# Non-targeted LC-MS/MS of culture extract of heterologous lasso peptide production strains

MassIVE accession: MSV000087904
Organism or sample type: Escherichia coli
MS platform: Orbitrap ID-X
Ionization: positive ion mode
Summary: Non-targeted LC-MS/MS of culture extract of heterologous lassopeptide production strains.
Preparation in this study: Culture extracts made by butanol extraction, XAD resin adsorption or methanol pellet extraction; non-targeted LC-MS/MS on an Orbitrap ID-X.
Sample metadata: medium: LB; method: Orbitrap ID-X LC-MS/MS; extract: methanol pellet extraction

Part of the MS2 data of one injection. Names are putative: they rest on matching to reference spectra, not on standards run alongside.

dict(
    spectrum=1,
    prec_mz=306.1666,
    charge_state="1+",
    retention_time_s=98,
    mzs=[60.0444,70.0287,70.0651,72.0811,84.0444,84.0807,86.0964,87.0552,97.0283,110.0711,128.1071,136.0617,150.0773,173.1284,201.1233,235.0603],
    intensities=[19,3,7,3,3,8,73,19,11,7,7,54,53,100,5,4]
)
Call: Peaks explained: 173.1284 C8H17N2O2+, 86.0964 C5H12N+. C12H24N3O6+; most likely C12H23N3O6 as [M+H]+. No structure assigned. Estimated probability 0.92.

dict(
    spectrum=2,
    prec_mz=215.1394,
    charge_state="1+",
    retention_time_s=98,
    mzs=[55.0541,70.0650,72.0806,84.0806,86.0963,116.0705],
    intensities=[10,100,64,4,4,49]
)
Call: Marker ions: 72.0806 valine immonium, 70.0650 pyrrolinium (proline/pyrrolidine immonium). [M+H]+, C10H18N2O3, CC(C)C(N)C(=O)N1CCCC1C(=O)O, Valylproline [level 2] Could also be H-Pro-Val-OH (CC(C)C(NC(=O)C1CCCN1)C(=O)O). (Carboxylic acids and derivatives)

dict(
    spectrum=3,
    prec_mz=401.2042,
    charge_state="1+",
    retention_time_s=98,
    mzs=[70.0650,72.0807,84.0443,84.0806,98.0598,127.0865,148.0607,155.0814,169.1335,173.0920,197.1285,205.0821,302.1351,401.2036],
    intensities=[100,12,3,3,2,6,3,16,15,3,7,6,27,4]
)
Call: Fragments: 302.1351 C12H20N3O6+, 197.1285 C10H17N2O2+, 169.1335 C9H17N2O+, 155.0814 C7H11N2O2+, 72.0807 C4H10N+, 70.0650 C4H8N+. C17H29N4O7+; most likely C17H28N4O7 as [M+H]+. No structure assigned. Class: Polypeptides. Estimated probability 1.00.
Structure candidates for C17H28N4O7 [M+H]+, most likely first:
- CC(C)C(N)C(=O)N1CCCC1C(=O)NCC(=O)NC(CCC(=O)O)C(=O)O (in silico): 0.20
- none of these: 0.80

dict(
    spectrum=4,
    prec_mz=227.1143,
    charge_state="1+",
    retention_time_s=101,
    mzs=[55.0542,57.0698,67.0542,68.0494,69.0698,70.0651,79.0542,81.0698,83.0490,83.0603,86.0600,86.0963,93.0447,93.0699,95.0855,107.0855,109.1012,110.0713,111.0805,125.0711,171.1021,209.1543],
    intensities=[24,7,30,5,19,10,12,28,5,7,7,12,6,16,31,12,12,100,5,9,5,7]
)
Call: C9H15N4O3+; most likely C9H14N4O3 as [M+H]+. No structure assigned. Estimated probability 0.99.

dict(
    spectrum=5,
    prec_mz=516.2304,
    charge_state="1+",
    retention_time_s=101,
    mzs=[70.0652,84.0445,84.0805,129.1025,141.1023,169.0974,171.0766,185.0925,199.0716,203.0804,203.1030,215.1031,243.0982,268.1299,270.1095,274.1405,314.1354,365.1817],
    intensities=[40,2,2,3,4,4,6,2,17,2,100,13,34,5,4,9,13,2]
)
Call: Fragments: 243.0982 C10H15N2O5+, 203.1030 C8H15N2O4+, 70.0652 C4H8N+. C21H34N5O10+; most likely C21H33N5O10 as [M+H]+. No structure assigned. Estimated probability 0.99.

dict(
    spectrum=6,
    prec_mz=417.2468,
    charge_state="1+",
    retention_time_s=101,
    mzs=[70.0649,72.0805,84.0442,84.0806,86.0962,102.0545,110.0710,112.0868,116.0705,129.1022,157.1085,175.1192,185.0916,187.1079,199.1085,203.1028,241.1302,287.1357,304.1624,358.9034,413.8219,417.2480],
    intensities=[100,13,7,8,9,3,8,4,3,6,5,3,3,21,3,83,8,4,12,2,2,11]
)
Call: C17H33N6O6+; most likely C17H32N6O6 as [M+H]+. No structure assigned. Estimated probability 0.94.

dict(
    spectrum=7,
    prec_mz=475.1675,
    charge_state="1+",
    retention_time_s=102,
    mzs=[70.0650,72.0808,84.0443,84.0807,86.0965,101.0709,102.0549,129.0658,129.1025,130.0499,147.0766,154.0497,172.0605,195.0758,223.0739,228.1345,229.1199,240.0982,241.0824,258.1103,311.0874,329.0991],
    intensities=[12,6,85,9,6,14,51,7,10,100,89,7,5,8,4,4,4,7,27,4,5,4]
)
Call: C18H27N4O11+; most likely C18H26N4O11 as [M+H]+. No structure assigned. Class: Carboxylic acids and derivatives. Estimated probability 0.93.

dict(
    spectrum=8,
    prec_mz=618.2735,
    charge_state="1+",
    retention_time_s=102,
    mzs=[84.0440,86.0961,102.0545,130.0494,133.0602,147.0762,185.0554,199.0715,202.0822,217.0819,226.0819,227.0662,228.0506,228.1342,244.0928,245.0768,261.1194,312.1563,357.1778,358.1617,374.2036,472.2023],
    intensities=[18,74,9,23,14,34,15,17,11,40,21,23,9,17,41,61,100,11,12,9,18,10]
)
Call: Assigned ions: 261.1194 C9H17N4O5+, 245.0768 C9H13N2O6+, 86.0961 C5H12N+. C24H40N7O12+; most likely C24H39N7O12 as [M+H]+. No structure assigned. Class: Polypeptides. Estimated probability 0.99.

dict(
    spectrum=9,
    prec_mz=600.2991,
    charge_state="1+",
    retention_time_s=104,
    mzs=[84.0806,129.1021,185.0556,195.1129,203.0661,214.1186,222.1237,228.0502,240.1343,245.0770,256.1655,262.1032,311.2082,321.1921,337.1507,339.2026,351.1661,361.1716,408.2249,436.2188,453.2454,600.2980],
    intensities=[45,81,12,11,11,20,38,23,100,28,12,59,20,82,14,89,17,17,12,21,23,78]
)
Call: C25H42N7O10+; most likely C25H41N7O10 as [M+H]+. No structure assigned. Class: Peptidomimetics. Estimated probability 0.99.
Structure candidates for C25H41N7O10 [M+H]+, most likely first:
- CC(C)C(NC(=O)C(CCCCN)NC(=O)C1CCC(=O)N1)C(=O)NC(CC(N)=O)C(=O)NC(CCC(=O)O)C(=O)O (in silico): 0.13
- none of these: 0.87

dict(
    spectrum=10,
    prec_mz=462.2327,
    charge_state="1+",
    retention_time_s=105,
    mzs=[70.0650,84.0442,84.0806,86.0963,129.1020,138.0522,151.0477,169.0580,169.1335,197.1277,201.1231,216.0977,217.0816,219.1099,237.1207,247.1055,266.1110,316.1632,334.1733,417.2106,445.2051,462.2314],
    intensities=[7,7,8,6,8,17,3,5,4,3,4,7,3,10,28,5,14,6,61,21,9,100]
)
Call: Main product ions: 417.2106 C19H30N4NaO5+, 266.1110 C10H17N3NaO4+, 237.1207 C10H18N2NaO3+, 138.0522 C5H9NNaO2+. C20H33N5NaO6+; most likely C20H33N5O6 as [M+Na]+. No structure assigned. Class: Polypeptides. Estimated probability 0.96.
Structure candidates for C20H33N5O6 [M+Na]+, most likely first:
- CC(C)C(NC(=O)C1CCCN1)C(=O)N1CCCC1C(=O)NC(CCC(N)=O)C(=O)O (in silico): 0.13
- none of these: 0.87

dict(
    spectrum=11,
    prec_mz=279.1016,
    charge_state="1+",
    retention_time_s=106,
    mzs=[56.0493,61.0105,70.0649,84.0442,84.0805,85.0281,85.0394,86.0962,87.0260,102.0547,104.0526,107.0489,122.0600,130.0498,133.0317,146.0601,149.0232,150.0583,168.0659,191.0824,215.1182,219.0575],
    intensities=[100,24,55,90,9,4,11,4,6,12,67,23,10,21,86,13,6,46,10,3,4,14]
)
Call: Formula C10H18N2O5S, ion [M+H]+. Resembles gamma-Glutamylmethionine (C(=O)(O)C(CCSC)N=C(O)CCC(N)C(=O)O) but not peak for peak; possibly an isomer. Belongs to Organic acids and derivatives > Carboxylic acids and derivatives.

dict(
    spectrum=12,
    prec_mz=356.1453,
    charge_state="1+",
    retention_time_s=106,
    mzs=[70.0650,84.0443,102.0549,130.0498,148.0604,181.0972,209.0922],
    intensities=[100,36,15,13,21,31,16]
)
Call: C15H22N3O7+; most likely C15H21N3O7 as [M+H]+. No structure assigned. Class: Polypeptides. Estimated probability 0.93.
Structure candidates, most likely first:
- O=C(O)CCC(NC(=O)C1CCCN1C(=O)C1CCC(=O)N1)C(=O)O as [M+H]+ (in silico): 0.18
- Glu-Pro-Glu, NC(CCC(=O)O)C(=O)N1CCCC1C(=O)NC(CCC(=O)O)C(=O)O as [M+H-H2O]+: 0.04
- none of these: 0.78

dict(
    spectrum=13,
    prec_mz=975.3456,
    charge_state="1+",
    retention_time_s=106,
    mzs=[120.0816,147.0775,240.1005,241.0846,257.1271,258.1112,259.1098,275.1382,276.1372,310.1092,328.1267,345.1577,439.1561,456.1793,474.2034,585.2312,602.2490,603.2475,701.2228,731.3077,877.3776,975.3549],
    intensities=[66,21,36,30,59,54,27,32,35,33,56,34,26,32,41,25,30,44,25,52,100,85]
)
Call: No annotation.

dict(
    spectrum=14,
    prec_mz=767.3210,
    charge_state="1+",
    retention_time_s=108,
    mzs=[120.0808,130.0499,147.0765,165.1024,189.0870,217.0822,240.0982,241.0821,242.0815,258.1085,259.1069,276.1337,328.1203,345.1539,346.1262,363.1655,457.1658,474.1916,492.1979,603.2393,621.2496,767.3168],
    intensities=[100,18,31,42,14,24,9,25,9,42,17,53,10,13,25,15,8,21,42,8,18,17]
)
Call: C32H47N8O14+; most likely C32H46N8O14 as [M+H]+. No structure assigned. Class: Polypeptides. Estimated probability 0.96.
Structure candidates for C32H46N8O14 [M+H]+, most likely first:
- NC(=O)CCC(NC(=O)C(CCC(=O)O)NC(=O)C(CCC(=O)O)NC(=O)C(CO)NC(=O)C(CCC(N)=O)NC(=O)C(N)Cc1ccccc1)C(=O)O: 0.48
- none of these: 0.52

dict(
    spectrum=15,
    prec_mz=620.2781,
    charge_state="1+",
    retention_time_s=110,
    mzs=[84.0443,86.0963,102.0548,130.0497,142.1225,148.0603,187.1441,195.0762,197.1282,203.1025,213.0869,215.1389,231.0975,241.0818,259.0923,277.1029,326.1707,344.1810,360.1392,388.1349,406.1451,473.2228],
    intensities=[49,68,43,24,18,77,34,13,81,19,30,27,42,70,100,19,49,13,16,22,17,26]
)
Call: C25H42N5O13+; most likely C25H41N5O13 as [M+H]+. No structure assigned. Class: Polypeptides. Estimated probability 0.99.
Structure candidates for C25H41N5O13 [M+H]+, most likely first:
- CC(C)CC(N)C(=O)NC(C(=O)NC(CCC(=O)O)C(=O)NC(CCC(=O)O)C(=O)NC(CCC(=O)O)C(=O)O)C(C)O (in silico): 0.09
- CCC(C)C(N)C(=O)NC(C(=O)NC(CCC(=O)O)C(=O)NC(CCC(=O)O)C(=O)NC(CCC(=O)O)C(=O)O)C(C)O (in silico): 0.04
- none of these: 0.87

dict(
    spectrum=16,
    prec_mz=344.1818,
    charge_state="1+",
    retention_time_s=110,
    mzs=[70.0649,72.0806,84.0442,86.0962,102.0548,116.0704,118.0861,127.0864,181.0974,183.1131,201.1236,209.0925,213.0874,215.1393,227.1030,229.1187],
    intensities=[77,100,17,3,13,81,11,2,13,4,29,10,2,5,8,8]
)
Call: Assigned ions: 116.0704 C5H10NO2+, 72.0806 C4H10N+, 70.0649 C4H8N+. C15H26N3O6+; most likely C15H25N3O6 as [M+H]+. No structure assigned. Class: Carboxylic acids and derivatives. Estimated probability 0.99.
Structure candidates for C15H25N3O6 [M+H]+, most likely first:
- Val-Glu-Pro, CC(C)C(N)C(=O)NC(CCC(=O)O)C(=O)N1CCCC1C(=O)O: 0.38
- Glu-Val-Pro, CC(C)C(NC(=O)C(N)CCC(=O)O)C(=O)N1CCCC1C(=O)O: 0.11
- none of these: 0.51

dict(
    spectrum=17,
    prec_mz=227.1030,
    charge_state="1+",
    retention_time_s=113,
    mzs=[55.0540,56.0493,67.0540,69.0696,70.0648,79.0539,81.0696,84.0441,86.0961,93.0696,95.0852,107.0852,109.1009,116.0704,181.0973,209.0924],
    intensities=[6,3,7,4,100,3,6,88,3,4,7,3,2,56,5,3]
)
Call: Neutral formula C10H14N2O4 ([M+H]+); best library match PyroGlu-Pro, SMILES C1(C(=O)N2CCCC2C(=O)O)CCC(=O)N1. Belongs to Organic acids and derivatives / Carboxylic acids and derivatives.

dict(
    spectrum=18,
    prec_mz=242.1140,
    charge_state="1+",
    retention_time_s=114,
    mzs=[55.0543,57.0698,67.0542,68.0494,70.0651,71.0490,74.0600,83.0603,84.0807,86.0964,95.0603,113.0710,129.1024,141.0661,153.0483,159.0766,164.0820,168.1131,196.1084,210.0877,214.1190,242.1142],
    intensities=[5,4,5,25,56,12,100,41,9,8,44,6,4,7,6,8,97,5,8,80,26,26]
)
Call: Fragment formulas: 210.0877 C9H12N3O3+, 164.0820 C8H10N3O+, 95.0603 C5H7N2+, 83.0603 C4H7N2+, 74.0600 C3H8NO+, 70.0651 C4H8N+. C10H16N3O4+; most likely C10H15N3O4 as [M+H]+. No structure assigned. Class: Carboxylic acids and derivatives. Estimated probability 0.84.
Structure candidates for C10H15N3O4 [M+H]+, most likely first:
- COCC(NC(=O)C1CCCN1C#N)C(=O)O (in silico): 0.08
- 2-imino-3-methylene-5-(carboxy-threoninyl)pyrrolidine, C=C1CC(C(=O)NC(C(=O)O)C(C)O)NC1=N: 0.04
- none of these: 0.88

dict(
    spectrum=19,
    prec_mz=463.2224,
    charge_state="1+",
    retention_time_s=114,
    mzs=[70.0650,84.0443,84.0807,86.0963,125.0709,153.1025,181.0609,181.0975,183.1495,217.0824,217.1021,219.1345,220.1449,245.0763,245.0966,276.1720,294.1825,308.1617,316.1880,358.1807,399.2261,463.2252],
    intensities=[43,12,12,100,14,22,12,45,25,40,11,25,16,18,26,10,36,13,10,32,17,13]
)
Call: C19H35N4O7S+; most likely C19H34N4O7S as [M+H]+. No structure assigned. Class: Polypeptides. Estimated probability 0.97.
Structure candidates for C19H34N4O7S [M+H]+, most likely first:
- CCC(C)C(NC(=O)C1CCCN1C(=O)C(N)CCS(C)=O)C(=O)NC(CO)C(=O)O (in silico): 0.16
- none of these: 0.84

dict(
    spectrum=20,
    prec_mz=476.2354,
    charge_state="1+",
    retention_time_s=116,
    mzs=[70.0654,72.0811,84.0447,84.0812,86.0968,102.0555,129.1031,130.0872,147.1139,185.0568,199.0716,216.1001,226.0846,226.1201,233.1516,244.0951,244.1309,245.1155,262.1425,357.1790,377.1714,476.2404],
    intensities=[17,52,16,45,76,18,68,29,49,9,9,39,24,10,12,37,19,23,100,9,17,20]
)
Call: Assigned ions: 129.1031 C6H13N2O+, 102.0555 C4H8NO2+, 86.0968 C5H12N+, 84.0812 C5H10N+, 72.0811 C4H10N+, 70.0654 C4H8N+. C19H34N5O9+; most likely C19H33N5O9 as [M+H]+. No structure assigned. Class: Polypeptides. Estimated probability 0.94.
Structure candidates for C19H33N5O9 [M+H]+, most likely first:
- CC(C)C(N)C(=O)NC(CC(=O)O)C(=O)NC(CC(=O)O)C(=O)NC(CCCCN)C(=O)O (in silico): 0.19
- none of these: 0.81
